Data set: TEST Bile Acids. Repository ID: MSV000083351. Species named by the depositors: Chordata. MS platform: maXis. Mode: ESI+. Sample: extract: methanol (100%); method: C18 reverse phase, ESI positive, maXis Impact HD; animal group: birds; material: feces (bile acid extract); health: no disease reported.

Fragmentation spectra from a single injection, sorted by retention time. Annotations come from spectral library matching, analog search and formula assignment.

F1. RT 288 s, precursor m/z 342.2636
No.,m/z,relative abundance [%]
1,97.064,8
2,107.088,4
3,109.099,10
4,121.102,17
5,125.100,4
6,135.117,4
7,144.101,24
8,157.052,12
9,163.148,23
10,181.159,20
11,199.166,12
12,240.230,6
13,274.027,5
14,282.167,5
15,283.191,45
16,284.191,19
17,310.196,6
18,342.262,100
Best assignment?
The ion is C19H36NO4+. Estimated probability 0.96.
Peak formulas, by exact mass: 342.262 C19H36NO4+ precursor | 283.191 C16H27O4+ (loss of C3H9N) | 181.159 C12H21O+ | 163.148 C12H19+ | 144.101 C7H14NO2+ | 135.117 C10H15+ | 97.064 C6H9O+

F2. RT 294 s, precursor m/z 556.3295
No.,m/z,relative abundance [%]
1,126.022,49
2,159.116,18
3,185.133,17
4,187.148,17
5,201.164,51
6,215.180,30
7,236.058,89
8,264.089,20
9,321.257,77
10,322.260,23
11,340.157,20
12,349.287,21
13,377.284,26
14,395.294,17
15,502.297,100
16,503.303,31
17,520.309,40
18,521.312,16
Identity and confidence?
The ion is C29H50NO7S+. Estimated probability 1.00.
Peak formulas, by exact mass: 520.309 C29H46NO5S+ (loss of 2 H2O) | 502.297 C29H44NO4S+ (loss of 3 H2O) | 395.294 C27H39O2+ | 377.284 C27H37O+ | 349.287 C26H37+ | 340.157 C17H26NO4S+ | 264.089 C10H18NO5S+ | 236.058 C8H14NO5S+ | 215.180 C16H23+ | 201.164 C15H21+ | 187.148 C14H19+ | 185.133 C14H17+ | 159.116 C12H15+ | 126.022 C2H8NO3S+

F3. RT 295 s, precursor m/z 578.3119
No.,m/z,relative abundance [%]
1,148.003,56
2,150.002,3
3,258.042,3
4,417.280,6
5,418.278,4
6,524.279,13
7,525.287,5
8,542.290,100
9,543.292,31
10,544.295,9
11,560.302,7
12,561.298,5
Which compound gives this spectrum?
C29H49NNaO7S+; most likely C29H49NO7S as [M+Na]+. No structure assigned. Estimated probability 0.98.
Peak formulas, by exact mass: 560.302 C29H47NNaO6S+ (loss of H2O) | 525.287 C28H45O7S+ (loss of CH4NNa) | 417.280 C24H42NaO2S+

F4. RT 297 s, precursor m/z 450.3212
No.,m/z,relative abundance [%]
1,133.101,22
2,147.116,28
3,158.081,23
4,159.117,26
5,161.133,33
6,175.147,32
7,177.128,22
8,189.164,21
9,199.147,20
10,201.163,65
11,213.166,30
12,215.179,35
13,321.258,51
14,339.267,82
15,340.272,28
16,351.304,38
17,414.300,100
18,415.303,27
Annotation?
Tentative: Glycoursodeoxycholic acid (C26H43NO5, [M+H]+), CC(CCC(=O)NCC(=O)O)C1CCC2C3C(O)CC4CC(O)CCC4(C)C3CCC12C, or a close isomer. Alternative with the same formula: glycodeoxycholic acid (CC(CCC(=O)NCC(=O)O)C1CCC2C3CCC4CC(O)CCC4(C)C3CC(O)C12C).
Peak formulas, by exact mass: 414.300 C26H40NO3+ (loss of 2 H2O) | 339.267 C24H35O+ | 321.258 C24H33+ | 215.179 C16H23+ | 201.163 C15H21+ | 189.164 C14H21+ | 177.128 C12H17O+ | 161.133 C12H17+ | 159.117 C12H15+ | 158.081 C7H12NO3+ | 147.116 C11H15+ | 133.101 C10H13+

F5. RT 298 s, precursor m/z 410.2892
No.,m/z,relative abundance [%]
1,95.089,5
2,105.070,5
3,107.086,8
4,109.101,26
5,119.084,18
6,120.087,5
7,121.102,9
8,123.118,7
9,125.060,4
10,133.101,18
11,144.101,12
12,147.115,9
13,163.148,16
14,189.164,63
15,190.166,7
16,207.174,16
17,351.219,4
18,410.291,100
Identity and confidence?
The ion is C23H40NO5+. Estimated probability 0.98.
Peak formulas, by exact mass: 410.291 C23H40NO5+ precursor | 207.174 C14H23O+ | 189.164 C14H21+ | 163.148 C12H19+ | 133.101 C10H13+ | 125.060 C7H9O2+ | 119.084 C9H11+ | 109.101 C8H13+ | 107.086 C8H11+ | 105.070 C8H9+

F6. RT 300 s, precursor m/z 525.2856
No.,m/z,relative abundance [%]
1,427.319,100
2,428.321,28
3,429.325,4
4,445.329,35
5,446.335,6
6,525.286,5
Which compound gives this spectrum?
C26H46NaO7S+; most likely C26H46O7S as [M+Na]+. No structure assigned. Estimated probability 0.96.
Peak formulas, by exact mass: 525.286 C26H46NaO7S+ precursor | 445.329 C26H46NaO4+ (loss of SO3) | 427.319 C26H44NaO3+ (loss of H2O4S)

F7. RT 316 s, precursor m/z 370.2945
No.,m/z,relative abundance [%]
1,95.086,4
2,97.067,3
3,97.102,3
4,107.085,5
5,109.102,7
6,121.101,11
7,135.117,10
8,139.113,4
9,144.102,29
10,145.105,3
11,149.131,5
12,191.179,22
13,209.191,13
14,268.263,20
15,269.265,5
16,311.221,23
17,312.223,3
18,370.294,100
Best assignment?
The ion is C21H40NO4+. Estimated probability 1.00.
Peak formulas, by exact mass: 370.294 C21H40NO4+ precursor | 311.221 C18H31O4+ (loss of C3H9N) | 268.263 C17H34NO+ | 191.179 C14H23+ | 144.102 C7H14NO2+ | 135.117 C10H15+ | 121.101 C9H13+ | 109.102 C8H13+ | 107.085 C8H11+ | 97.102 C7H13+ | 95.086 C7H11+

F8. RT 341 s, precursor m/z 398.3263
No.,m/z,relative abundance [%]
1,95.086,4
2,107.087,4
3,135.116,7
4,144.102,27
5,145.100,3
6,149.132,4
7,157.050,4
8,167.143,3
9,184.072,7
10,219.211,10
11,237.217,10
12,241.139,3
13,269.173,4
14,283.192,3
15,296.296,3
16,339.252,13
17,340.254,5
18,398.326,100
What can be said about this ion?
The ion is C23H44NO4+. Likely class: Fatty Acyls. Estimated probability 1.00.
Peak formulas, by exact mass: 398.326 C23H44NO4+ precursor | 339.252 C20H35O4+ (loss of C3H9N) | 219.211 C16H27+ | 184.072 C9H12O4+• | 167.143 C11H19O+ | 157.050 C7H9O4+ | 149.132 C11H17+ | 144.102 C7H14NO2+ | 135.116 C10H15+ | 95.086 C7H11+

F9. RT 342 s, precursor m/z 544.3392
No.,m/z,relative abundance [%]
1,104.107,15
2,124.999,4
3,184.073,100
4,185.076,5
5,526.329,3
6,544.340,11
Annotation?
lysophosphatidylcholine; LPC 20:4; C28H50NO7P; [M+H]+.
Peak formulas, by exact mass: 544.340 C28H51NO7P+ precursor | 184.073 C5H15NO4P+ | 124.999 C2H6O4P+ | 104.107 C5H14NO+

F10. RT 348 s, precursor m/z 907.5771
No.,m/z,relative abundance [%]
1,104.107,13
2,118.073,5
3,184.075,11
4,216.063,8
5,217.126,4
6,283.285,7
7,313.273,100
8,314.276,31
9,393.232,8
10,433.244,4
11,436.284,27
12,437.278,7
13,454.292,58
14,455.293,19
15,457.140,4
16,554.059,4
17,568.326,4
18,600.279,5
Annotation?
The ion is C42H89N2O14P2+. Estimated probability 1.00.
Peak formulas, by exact mass: 454.292 C21H45NO7P+ | 437.278 C27H37N2O3+ | 436.284 C28H38NO3+ | 433.244 C20H38N2O6P+ | 313.273 C19H37O3+ | 216.063 C5H15NO6P+ | 184.075 C12H10NO+ | 104.107 C5H14NO+

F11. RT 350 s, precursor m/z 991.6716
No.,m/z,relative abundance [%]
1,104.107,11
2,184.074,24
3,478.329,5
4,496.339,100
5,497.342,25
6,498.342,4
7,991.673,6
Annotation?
The ion is C48H101N2O14P2+. Estimated probability 0.98.
Peak formulas, by exact mass: 991.673 C48H101N2O14P2+ precursor | 496.339 C24H51NO7P+ | 478.329 C24H49NO6P+ | 184.074 C5H15NO4P+ | 104.107 C5H14NO+

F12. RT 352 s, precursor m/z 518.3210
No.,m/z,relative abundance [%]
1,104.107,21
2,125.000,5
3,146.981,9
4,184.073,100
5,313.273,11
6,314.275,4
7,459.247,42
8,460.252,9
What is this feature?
The ion is C24H50NNaO7P+. Estimated probability 1.00.
Peak formulas, by exact mass: 459.247 C21H41NaO7P+ (loss of C3H9N) | 313.273 C19H37O3+ | 146.981 C2H5NaO4P+ | 104.107 C5H14NO+

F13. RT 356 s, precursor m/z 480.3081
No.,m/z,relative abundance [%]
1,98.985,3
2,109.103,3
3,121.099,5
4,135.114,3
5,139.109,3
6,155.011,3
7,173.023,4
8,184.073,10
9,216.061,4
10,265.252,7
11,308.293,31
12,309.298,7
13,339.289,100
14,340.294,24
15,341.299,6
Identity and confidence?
The ion is C23H47NO7P+. Likely class: Glycerophospholipids. Estimated probability 1.00.
Peak formulas, by exact mass: 339.289 C21H39O3+ | 265.252 C18H33O+ | 184.073 C5H15NO4P+

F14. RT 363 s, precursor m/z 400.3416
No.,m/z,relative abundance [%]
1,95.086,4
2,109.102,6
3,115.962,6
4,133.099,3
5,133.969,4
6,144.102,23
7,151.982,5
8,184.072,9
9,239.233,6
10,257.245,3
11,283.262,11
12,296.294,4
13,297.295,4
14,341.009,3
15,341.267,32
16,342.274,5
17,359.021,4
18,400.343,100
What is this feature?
The ion is C23H46NO4+. Estimated probability 1.00.
Peak formulas, by exact mass: 400.343 C23H46NO4+ precursor | 341.267 C20H37O4+ (loss of C3H9N) | 296.294 C19H38NO+ | 283.262 C18H35O2+ | 144.102 C7H14NO2+ | 109.102 C8H13+

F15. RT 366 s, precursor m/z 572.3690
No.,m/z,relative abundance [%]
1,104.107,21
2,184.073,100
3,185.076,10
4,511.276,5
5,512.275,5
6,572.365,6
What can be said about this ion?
Level 3: LPC 22:4 | C30H54NO7P | [M+H]+. The chain is known only by its carbons and double bonds.
Peak formulas, by exact mass: 572.365 C30H55NO7P+ precursor | 184.073 C5H15NO4P+ | 104.107 C5H14NO+

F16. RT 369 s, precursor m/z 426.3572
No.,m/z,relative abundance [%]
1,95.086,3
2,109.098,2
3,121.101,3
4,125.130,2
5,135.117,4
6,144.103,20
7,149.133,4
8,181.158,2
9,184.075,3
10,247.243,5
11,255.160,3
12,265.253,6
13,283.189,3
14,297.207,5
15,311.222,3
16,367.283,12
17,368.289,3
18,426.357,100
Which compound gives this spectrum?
The ion is C25H48NO4+. Estimated probability 1.00.
Peak formulas, by exact mass: 426.357 C25H48NO4+ precursor | 367.283 C22H39O4+ (loss of C3H9N) | 311.222 C18H31O4+ | 283.189 C16H27O4+ | 265.253 C18H33O+ | 181.158 C12H21O+ | 149.133 C11H17+ | 144.103 C7H14NO2+ | 135.117 C10H15+ | 121.101 C9H13+ | 95.086 C7H11+

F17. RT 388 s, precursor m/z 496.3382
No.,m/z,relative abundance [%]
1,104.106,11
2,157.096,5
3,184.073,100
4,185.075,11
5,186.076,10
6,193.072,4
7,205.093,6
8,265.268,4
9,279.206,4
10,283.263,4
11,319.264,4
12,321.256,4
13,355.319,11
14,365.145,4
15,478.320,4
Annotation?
The ion is C24H51NO7P+. Estimated probability 0.99.
Peak formulas, by exact mass: 319.264 C21H35O2+ | 283.263 C18H35O2+ | 184.073 C5H15NO4P+ | 104.106 C5H14NO+

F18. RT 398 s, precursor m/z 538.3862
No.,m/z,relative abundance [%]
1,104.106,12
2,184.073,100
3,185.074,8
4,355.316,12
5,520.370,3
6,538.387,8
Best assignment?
Lipid: LPC 19:0 (C27H56NO7P, [M+H]+). The spectrum gives chain length, not branching or attachment site.
Peak formulas, by exact mass: 538.387 C27H57NO7P+ precursor | 184.073 C5H15NO4P+ | 104.106 C5H14NO+

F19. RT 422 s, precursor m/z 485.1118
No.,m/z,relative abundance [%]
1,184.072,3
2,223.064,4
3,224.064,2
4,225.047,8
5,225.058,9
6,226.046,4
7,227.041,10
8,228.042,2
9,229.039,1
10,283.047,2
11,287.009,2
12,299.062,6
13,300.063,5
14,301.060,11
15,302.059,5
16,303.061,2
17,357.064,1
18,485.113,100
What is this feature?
The ion is C23H21F3N2NaO3S+. This ion alone may not settle the call. Estimated probability 0.90.
Peak formulas, by exact mass: 485.113 C23H21F3N2NaO3S+ precursor | 301.060 C16H11F2N2S+ | 225.058 C11H13O3S+

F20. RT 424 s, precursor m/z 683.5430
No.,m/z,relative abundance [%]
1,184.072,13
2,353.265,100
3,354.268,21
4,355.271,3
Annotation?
The ion is C38H76NaO8+. Estimated probability 0.95.
Peak formulas, by exact mass: 353.265 C19H38NaO4+ | 184.072 C9H12O4+•

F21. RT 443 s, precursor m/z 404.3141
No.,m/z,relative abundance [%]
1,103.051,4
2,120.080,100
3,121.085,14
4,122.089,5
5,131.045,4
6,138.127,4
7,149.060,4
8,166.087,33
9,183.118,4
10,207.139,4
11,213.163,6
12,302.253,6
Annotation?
C25H41NO3, seen as [M+H]+. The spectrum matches Phe-C16:0, CCCCCCCCCCCCCCCC(=O)NC(Cc1ccccc1)C(=O)O (MSI level 2). The isomer FA 16:0 amide of phenylalanine fits about as well.
Peak formulas, by exact mass: 166.087 C9H12NO2+ | 149.060 C9H9O2+ | 120.080 C8H10N+

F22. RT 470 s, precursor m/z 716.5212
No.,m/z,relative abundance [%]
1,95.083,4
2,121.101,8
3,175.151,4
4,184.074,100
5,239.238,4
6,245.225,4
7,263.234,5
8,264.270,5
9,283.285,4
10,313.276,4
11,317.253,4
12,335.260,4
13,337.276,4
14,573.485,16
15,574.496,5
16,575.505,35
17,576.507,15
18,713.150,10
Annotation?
The ion is C39H75NO8P+. Estimated probability 1.00.
Peak formulas, by exact mass: 574.496 C33H69NO4P+ | 573.485 C37H65O4+ | 184.074 C5H15NO4P+ | 121.101 C9H13+

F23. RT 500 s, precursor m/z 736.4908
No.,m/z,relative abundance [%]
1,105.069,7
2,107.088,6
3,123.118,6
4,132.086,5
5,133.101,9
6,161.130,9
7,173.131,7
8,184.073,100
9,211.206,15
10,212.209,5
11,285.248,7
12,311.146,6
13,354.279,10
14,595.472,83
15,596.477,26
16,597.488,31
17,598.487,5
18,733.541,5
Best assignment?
The ion is C41H71NO8P+. Estimated probability 0.99.
Peak formulas, by exact mass: 597.488 C39H65O4+ | 595.472 C39H63O4+ | 354.279 C24H36NO+ | 211.206 C14H27O+ | 184.073 C5H15NO4P+ | 133.101 C10H13+ | 105.069 C8H9+

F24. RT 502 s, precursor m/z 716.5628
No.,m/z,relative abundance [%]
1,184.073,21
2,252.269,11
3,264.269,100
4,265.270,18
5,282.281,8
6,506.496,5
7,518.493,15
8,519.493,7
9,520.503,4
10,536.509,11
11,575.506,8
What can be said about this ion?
C40H78NO9+; most likely C40H77NO9 as [M+H]+. No structure assigned. Estimated probability 0.99.
Peak formulas, by exact mass: 518.493 C34H64NO2+ | 264.269 C18H34N+ | 252.269 C17H34N+ | 184.073 C9H12O4+•

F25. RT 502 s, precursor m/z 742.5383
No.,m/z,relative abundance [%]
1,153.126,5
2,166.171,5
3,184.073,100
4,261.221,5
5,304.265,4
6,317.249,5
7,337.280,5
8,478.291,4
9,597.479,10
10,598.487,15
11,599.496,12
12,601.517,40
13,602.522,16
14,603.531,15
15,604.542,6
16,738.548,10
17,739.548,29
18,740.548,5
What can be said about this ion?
The ion is C41H77NO8P+. Likely class: Glycerophospholipids. Estimated probability 1.00.
Peak formulas, by exact mass: 601.517 C39H69O4+ | 478.291 C23H45NO7P+ | 261.221 C18H29O+ | 184.073 C5H15NO4P+ | 153.126 C10H17O+

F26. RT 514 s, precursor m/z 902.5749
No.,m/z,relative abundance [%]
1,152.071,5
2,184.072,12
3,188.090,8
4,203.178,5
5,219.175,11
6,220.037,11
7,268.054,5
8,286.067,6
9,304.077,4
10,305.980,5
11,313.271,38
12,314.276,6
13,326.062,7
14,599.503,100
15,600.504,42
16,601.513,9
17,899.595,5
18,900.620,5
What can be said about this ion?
C47H85NO13P+; most likely C47H84NO13P as [M+H]+. No structure assigned. Estimated probability 0.90.
Candidates for C47H84NO13P [M+H]+, with the chance of each: CCCCCC=CCC=CCCCCCCCC(=O)OCC(COP(=O)(O)OCCNCC1(O)OCC(O)C(O)C1O)OC(=O)CCCCCCCC=CCC=CCCCCC (in silico): 22% | something else: 78%
Peak formulas, by exact mass: 599.503 C39H67O4+ | 326.062 C10H17NO9P+ | 220.037 C7H11NO5P+ | 184.072 C5H15NO4P+ | 152.071 C8H10NO2+

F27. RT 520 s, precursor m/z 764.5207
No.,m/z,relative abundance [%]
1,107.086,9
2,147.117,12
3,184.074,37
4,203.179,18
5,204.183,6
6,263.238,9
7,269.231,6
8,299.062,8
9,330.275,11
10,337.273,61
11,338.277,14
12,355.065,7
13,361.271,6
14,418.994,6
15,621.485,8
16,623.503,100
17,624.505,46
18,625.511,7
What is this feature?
The ion is C43H75NO8P+. Estimated probability 1.00.
Peak formulas, by exact mass: 623.503 C41H67O4+ | 337.273 C21H37O3+ | 203.179 C15H23+ | 184.074 C5H15NO4P+ | 147.117 C11H15+ | 107.086 C8H11+

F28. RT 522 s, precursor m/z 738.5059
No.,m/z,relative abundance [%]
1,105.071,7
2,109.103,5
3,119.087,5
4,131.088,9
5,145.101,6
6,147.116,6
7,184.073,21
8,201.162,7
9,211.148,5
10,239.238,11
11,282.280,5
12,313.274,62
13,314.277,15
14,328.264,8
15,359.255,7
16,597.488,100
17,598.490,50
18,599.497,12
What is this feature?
The ion is C41H73NO8P+. Estimated probability 1.00.
Peak formulas, by exact mass: 597.488 C39H65O4+ | 313.274 C19H37O3+ | 239.238 C16H31O+ | 211.148 C16H19+ | 184.073 C5H15NO4P+ | 147.116 C11H15+ | 145.101 C11H13+ | 105.071 C8H9+

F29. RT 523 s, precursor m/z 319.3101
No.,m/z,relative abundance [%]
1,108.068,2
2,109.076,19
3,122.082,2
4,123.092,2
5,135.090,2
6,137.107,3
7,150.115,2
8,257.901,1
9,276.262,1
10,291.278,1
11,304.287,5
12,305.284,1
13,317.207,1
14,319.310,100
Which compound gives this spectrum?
The ion is C21H39N2+. Estimated probability 0.99.
Peak formulas, by exact mass: 319.310 C21H39N2+ precursor | 304.287 C20H36N2+• | 291.278 C19H35N2+ (loss of C2H4) | 137.107 C8H13N2+ | 123.092 C7H11N2+ | 109.076 C6H9N2+
